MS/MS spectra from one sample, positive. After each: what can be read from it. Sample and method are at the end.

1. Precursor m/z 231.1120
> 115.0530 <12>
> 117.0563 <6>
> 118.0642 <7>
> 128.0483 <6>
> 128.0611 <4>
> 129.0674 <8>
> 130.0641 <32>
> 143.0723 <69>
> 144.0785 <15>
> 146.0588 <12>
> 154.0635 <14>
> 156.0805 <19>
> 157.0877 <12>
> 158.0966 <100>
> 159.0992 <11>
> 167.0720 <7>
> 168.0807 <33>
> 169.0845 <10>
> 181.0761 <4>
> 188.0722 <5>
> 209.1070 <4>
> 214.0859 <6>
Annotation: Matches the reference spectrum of Tetrahydroharman-3-carboxylic acid. Formula C13H14N2O2, ion [M+H]+, structure CC1NC(C(=O)O)Cc2c1[nH]c1ccccc21. Belongs to Alkaloids and derivatives > Harmala alkaloids. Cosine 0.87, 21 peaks. Retention 203 s.

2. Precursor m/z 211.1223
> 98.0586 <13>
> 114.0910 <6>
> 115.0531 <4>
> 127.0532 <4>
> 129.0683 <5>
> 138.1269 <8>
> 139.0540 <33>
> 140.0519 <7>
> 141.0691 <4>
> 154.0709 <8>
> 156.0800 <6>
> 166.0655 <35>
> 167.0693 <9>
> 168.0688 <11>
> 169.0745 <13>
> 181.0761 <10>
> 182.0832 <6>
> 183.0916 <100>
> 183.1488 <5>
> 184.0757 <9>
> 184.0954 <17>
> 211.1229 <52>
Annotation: Fragments: 183.0916 C12H11N2+, 166.0655 C12H8N+, 139.0540 C11H7+. Tentative composition C14H15N2+. (p = 0.77). Retention 213 s.

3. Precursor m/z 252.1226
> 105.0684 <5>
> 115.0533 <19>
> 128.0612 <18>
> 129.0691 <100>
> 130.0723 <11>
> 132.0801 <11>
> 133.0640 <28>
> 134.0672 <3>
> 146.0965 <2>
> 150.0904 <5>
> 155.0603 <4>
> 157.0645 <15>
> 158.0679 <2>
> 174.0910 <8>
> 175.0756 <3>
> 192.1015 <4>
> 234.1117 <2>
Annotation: Peaks explained: 133.0640 C9H9O+, 129.0691 C10H9+, 115.0533 C9H7+. Likely formula C13H17NO4 ([M+H]+, ion C13H18NO4+). (p = 0.99). Retention 249 s.
Chance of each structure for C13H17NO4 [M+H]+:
4-acetamido-3-hydroxy-5-phenylpentanoic acid, CC(=O)NC(Cc1ccccc1)C(O)CC(=O)O (26%)
3-amino-4,5-dihydroxy-7-phenylhept-6-enoic acid, NC(CC(=O)O)C(O)C(O)C=Cc1ccccc1 (3%)
other (71%)

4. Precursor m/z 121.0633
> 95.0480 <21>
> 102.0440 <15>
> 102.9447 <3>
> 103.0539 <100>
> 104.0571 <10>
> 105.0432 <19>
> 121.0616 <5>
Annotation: Ion formula C8H9O+; adduct and structure open. (p = 1.00). Retention 254 s.

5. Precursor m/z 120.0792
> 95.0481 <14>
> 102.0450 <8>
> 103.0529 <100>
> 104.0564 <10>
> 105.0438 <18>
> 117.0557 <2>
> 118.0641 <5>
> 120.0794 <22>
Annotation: Ion formula C8H10N+; adduct and structure open. (p = 0.92). Retention 274 s.

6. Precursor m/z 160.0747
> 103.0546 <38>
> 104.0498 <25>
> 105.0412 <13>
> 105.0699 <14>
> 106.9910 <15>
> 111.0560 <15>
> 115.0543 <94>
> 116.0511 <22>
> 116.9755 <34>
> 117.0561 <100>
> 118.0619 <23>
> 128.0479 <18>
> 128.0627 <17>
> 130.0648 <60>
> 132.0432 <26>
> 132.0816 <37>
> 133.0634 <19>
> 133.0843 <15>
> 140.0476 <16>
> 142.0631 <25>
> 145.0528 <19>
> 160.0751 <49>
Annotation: Ion formula C10H10NO+; adduct and structure open. (p = 0.99). Retention 302 s.

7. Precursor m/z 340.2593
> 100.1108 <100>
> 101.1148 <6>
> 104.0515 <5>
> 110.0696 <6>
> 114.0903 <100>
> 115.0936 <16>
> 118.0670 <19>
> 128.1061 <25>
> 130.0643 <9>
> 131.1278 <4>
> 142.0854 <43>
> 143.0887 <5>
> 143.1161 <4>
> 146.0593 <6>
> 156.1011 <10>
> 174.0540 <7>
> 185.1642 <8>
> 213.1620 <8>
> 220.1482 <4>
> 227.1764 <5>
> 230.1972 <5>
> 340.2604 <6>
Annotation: No annotation. Retention 303 s.

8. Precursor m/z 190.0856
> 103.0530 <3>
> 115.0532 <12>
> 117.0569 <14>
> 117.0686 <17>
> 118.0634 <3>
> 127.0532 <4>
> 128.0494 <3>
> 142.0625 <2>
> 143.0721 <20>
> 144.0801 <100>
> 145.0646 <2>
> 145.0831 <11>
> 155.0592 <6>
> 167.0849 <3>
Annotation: Main product ions: 144.0801 C10H10N+, 117.0686 C9H9+, 115.0532 C9H7+. Likely formula C11H11NO2 ([M+H]+, ion C11H12NO2+). Likely class: Indoles and derivatives. (p = 0.95). Retention 367 s.
Chance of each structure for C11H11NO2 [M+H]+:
(3-indolyl) propionic acid, CC(C(=O)O)c1c[nH]c2ccccc12 (20%)
2-(1H-indol-3-yl)ethyl formate, O=COCCc1c[nH]c2ccccc12 (8%)
1-(1H-indol-3-yl)ethyl formate, CC(OC=O)c1c[nH]c2ccccc12 (3%)
other (69%)

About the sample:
Sample origin: Photorhabdus or Xenorhabdus
Acquired on: impact
Study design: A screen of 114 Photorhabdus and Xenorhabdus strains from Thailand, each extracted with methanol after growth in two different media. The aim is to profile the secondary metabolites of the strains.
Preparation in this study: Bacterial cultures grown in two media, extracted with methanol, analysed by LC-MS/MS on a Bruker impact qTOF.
Method: Bruker impact qTOF LC-MS/MS
Material: bacterial culture extract
Extract: methanol
Data set: PhotoXeno Thai screen
